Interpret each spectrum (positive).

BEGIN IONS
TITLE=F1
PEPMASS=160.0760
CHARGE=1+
160.076 100 precursor
142.065 2 C10H8N+ loss of H2O
133.065 2 C9H9O+ loss of HCN
132.081 11 C9H10N+ loss of CO
131.975 3
120.081 2
117.058 2 C8H7N+•
115.054 4 C9H7+ loss of CH3NO
113.964 6
113.071 1
101.060 2
90.948 1
84.045 1 C4H6NO+ loss of C6H4
72.938 1
72.081 1
70.066 1
60.081 3
55.935 1
END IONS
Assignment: The ion is C10H10NO+. Observed at 26 s.

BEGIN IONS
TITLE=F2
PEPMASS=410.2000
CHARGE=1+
410.202 100 precursor
393.175 46 C16H26N4NaO6+ loss of NH3
321.190 43 C14H26N4NaO3+ loss of C2H3NO3
296.158 16
250.153 21 C11H21N3NaO2+
183.075 5 C6H12N2NaO3+
170.093 34 C7H12N3O2+
155.044 18 C4H8N2NaO3+
147.077 11 C5H11N2O3+
136.076 15 C8H10NO+
130.050 5 C5H8NO3+
129.102 19 C6H13N2O+
120.081 9 C8H10N+
110.071 19 C5H8N3+
86.097 12 C5H12N+
84.081 15 C5H10N+
72.081 5 C4H10N+
70.066 21 C4H8N+
END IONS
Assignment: Likely formula C16H29N5O6 ([M+Na]+, ion C16H29N5NaO6+). Observed at 27 s.

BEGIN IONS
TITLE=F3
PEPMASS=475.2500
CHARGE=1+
288.155 17 C12H22N3O5+
270.145 7 C12H20N3O4+
228.134 14 C10H18N3O3+
220.094 16 C7H14N3O5+
203.067 17 C7H11N2O5+
202.083 21 C7H12N3O4+
183.113 8 C9H15N2O2+
169.097 15 C8H13N2O2+
157.134 19 C8H17N2O+
143.082 10 C6H11N2O2+
141.103 15 C7H13N2O+
129.102 12 C6H13N2O+
115.087 13 C5H11N2O+
87.056 14 C3H7N2O+
86.097 100 C5H12N+
84.081 8 C5H10N+
72.081 13 C4H10N+
70.066 37 C4H8N+
END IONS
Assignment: Likely formula C19H34N6O8 ([M+H]+, ion C19H35N6O8+). Observed at 28 s.

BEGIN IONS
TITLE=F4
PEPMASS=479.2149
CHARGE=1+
479.219 15 precursor
359.005 16
332.161 9 C17H22N3O4+
261.124 27 C14H17N2O3+
235.109 7 C12H15N2O3+
233.129 58 C13H17N2O2+
219.098 7 C8H15N2O5+
214.963 7
207.113 10 C11H15N2O2+
148.061 7 C5H10NO4+
136.076 29 C8H10NO+
129.103 6 C6H13N2O+
84.081 8 C5H10N+
70.066 100 C4H8N+
END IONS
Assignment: Likely formula C22H30N4O8 ([M+H]+, ion C22H31N4O8+). Class: Polypeptides. Observed at 29 s.
Possible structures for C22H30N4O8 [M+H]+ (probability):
  CC(NC(=O)C(Cc1ccc(O)cc1)NC(=O)C1CCCN1)C(=O)NC(CCC(=O)O)C(=O)O (in silico) 0.21
  none of these 0.79

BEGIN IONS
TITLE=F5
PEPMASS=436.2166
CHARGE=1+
436.217 100 precursor
365.180 37 C15H26N4NaO5+ loss of C3H5NO
314.265 4
268.127 25 C10H19N3NaO4+
237.198 3
235.070 3 C9H12N2NaO4+
165.028 8 C5H6N2NaO3+
134.083 3
129.102 5 C6H13N2O+
110.072 5 C5H8N3+
86.097 15 C5H12N+
84.044 5 C4H6NO+
72.081 4 C4H10N+
70.066 13 C4H8N+
END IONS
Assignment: Likely formula C18H31N5O6 ([M+Na]+, ion C18H31N5NaO6+). Observed at 33 s.
Possible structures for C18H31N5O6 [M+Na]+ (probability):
  CC(C)CC(N)C(=O)NC(CC(N)=O)C(=O)N1CCCC1C(=O)NC(C)C(=O)O (in silico) 0.15
  CCC(C)C(N)C(=O)NC(CC(N)=O)C(=O)N1CCCC1C(=O)NC(C)C(=O)O (in silico) 0.06
  none of these 0.79

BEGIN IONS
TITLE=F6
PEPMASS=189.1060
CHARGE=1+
189.106 30 precursor
172.079 37 C8H14NOS+ loss of NH3
144.084 64 C7H14NS+ loss of CH3NO
143.118 12 C7H15N2O+ loss of CH2S
132.102 20
127.058 9 C7H11S+ loss of CH6N2O
104.017 15 C3H6NOS+ loss of C5H11N
101.042 20 C5H9S+ loss of C3H8N2O
88.022 5 C3H6NS+
86.990 9 C3H3OS+
86.097 100 C5H12N+
85.011 8 C4H5S+
76.022 9 C2H6NS+
72.081 12 C4H10N+
72.045 16 C3H6NO+
70.065 5 C4H8N+
69.070 5 C5H9+
58.996 9 C2H3S+
END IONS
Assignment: Ion formula probably C8H17N2OS+. May be an in-source fragment. Observed at 39 s.

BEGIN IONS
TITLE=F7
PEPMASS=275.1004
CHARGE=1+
275.101 100 precursor
188.070 6
162.094 5
161.092 37 C6H13N2O3+
144.066 39 C6H10NO3+
142.063 6 C8H9NNa+
136.076 5 C8H10NO+
129.102 23 C6H13N2O+
128.032 44 C3H7NNaO3+
120.081 5 C8H10N+
110.072 5
86.097 69 C5H12N+
85.028 4 C4H5O2+
84.081 28 C5H10N+
84.045 8 C4H6NO+
83.060 4 C4H7N2+
72.081 18 C4H10N+
70.066 17 C4H8N+
END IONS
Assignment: Likely formula C12H16N2O4 ([M+Na]+, ion C12H16N2NaO4+). Class: Carboxylic acids and derivatives. Observed at 40 s.
Possible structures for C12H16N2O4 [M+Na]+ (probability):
  H-Phe-Ser-OH, NC(Cc1ccccc1)C(=O)NC(CO)C(=O)O 0.17
  Ser-phe, NC(CO)C(=O)NC(Cc1ccccc1)C(=O)O 0.05
  none of these 0.78

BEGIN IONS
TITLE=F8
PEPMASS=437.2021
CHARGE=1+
350.175 16
280.935 8
257.133 10
256.130 32 C11H18N3O4+
253.119 10 C12H17N2O4+
223.105 9 C6H15N4O5+
185.092 59 C8H13N2O3+
182.082 9 C9H12NO3+
172.080 7
169.098 11 C8H13N2O2+
157.098 56 C7H13N2O2+
110.071 9 C5H8N3+
70.066 100 C4H8N+
69.032 6
END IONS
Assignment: Likely formula C20H28N4O7 ([M+H]+, ion C20H29N4O7+). Class: Polypeptides. Observed at 41 s.
Possible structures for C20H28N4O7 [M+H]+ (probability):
  CC(NC(=O)C1CCCN1C(=O)C(N)CO)C(=O)NC(Cc1ccc(O)cc1)C(=O)O (in silico) 0.22
  none of these 0.78

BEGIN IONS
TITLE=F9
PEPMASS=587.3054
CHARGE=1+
218.271 7
215.140 31 C10H19N2O3+
187.108 100 C8H15N2O3+
185.129 28 C9H17N2O2+
171.162 7
157.134 53 C8H17N2O+
101.071 7 C4H9N2O+
86.097 27 C5H12N+
84.045 7 C4H6NO+
74.060 8 C3H8NO+
72.081 15 C4H10N+
70.066 72 C4H8N+
END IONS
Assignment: The ion is C25H43N6O10+. Class: Polypeptides. Observed at 124 s.

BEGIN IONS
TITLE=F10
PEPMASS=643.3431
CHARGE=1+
625.332 13 C27H45N8O9+ loss of H2O
387.224 16
326.147 15 C13H20N5O5+
300.192 43
257.125 13 C10H17N4O4+
240.098 36 C10H14N3O4+
239.115 26 C10H15N4O3+
211.120 16 C9H15N4O2+
185.093 16 C8H13N2O3+
169.098 45 C8H13N2O2+
157.098 17 C7H13N2O2+
146.093 16 C5H12N3O2+
141.102 27 C7H13N2O+
129.066 17 C5H9N2O2+
128.082 23 C5H10N3O+
101.071 21 C4H9N2O+
84.045 25 C4H6NO+
70.066 100 C4H8N+
END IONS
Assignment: Likely formula C27H46N8O10 ([M+H]+, ion C27H47N8O10+). Class: Polypeptides. Observed at 128 s.

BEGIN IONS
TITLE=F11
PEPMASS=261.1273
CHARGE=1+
261.127 42 precursor
215.122 21 C10H19N2OS+ loss of CH2O2
172.080 18 C8H14NOS+ loss of C3H7NO2
158.118 28 C8H16NO2+
132.102 37 C6H14NO2+
129.102 3
120.081 14 C8H10N+
112.112 5 C7H14N+
102.037 100 C4H8NS+
86.097 49 C5H12N+
85.011 36 C4H5S+
84.081 5 C5H10N+
70.066 7 C4H8N+
END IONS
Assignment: Likely formula C11H20N2O3S ([M+H]+, ion C11H21N2O3S+). Class: Carboxylic acids and derivatives. Observed at 145 s.

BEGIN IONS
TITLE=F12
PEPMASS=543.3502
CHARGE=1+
341.219 8 C16H29N4O4+
242.150 7 C11H20N3O3+
228.135 5 C10H18N3O3+
213.160 9 C11H21N2O2+
185.165 16 C10H21N2O+
171.113 6 C8H15N2O2+
143.118 8 C7H15N2O+
136.076 9 C8H10NO+
129.102 20 C6H13N2O+
120.081 9 C8H10N+
110.072 11 C5H8N3+
102.055 6 C4H8NO2+
86.097 100 C5H12N+
84.081 14 C5H10N+
84.045 13 C4H6NO+
72.081 28 C4H10N+
70.066 37 C4H8N+
60.045 4 C2H6NO+
END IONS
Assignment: Likely formula C25H46N6O7 ([M+H]+, ion C25H47N6O7+). Class: Carboxylic acids and derivatives. Observed at 170 s.

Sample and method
Species: Mus musculus
Mass spectrometer: Q Exactive
Preparation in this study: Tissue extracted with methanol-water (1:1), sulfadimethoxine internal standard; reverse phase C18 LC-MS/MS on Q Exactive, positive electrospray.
Extract: methanol-water (1:1)
Method: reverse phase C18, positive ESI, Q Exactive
Study: ABX 3D Mouse Plates 1-16
Repository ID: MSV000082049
